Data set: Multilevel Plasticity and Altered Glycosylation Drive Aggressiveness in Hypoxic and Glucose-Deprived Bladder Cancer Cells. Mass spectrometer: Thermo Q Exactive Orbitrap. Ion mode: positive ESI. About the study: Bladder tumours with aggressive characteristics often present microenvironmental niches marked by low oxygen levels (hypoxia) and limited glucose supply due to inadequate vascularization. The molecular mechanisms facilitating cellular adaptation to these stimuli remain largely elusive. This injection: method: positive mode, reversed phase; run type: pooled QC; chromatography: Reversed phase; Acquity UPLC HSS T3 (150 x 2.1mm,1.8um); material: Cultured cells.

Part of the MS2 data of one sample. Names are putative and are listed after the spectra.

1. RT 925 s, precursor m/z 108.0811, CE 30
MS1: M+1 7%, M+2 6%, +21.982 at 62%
m=54.050 h=15
m=91.055 h=17 = C7H7+ (loss of NH3)
m=93.058 h=94 = C6H7N+•
m=108.081 h=999 = C7H10N+ precursor
2. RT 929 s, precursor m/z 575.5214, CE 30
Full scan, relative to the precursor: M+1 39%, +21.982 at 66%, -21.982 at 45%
m=55.055 h=278 = C4H7+
m=57.071 h=372 = C4H9+
m=67.055 h=454 = C5H7+
m=69.071 h=694 = C5H9+
m=71.086 h=229 = C5H11+
m=81.071 h=894 = C6H9+
m=83.086 h=496 = C6H11+
m=93.071 h=329 = C7H9+
m=95.086 h=999 = C7H11+
m=97.102 h=495 = C7H13+
m=105.070 h=162 = C8H9+
m=107.086 h=333 = C8H11+
m=109.102 h=631 = C8H13+
m=111.117 h=163 = C8H15+
m=121.101 h=261 = C9H13+
m=123.117 h=391 = C9H15+
m=135.117 h=228 = C10H15+
m=575.521 h=529 = C38H71OS+ precursor
3. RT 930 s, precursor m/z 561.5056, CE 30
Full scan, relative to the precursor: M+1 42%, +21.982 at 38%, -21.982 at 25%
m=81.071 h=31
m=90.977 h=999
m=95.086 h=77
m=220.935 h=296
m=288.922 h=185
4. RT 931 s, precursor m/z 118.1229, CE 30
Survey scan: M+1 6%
m=72.082 h=348 = C4H10N+ (loss of C2H6O)
m=74.097 h=120 = C4H12N+ (loss of C2H4O)
m=100.113 h=622 = C6H14N+ (loss of H2O)
m=118.123 h=999 = C6H16NO+ precursor

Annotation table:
1 (108.0811): The ion is C7H10N+.
Candidates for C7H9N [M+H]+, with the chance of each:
- o-Toluidine, Cc1ccccc1N, p=30%
- N-Methylaniline, CNc1ccccc1, p=9%
- something else, p=61%
2 (575.5214): Level 4: C38H71OS+.
3 (561.5056): Unassigned.
4 (118.1229): The ion is C6H16NO+. Class: Organonitrogen compounds. Possibly formed in the source.
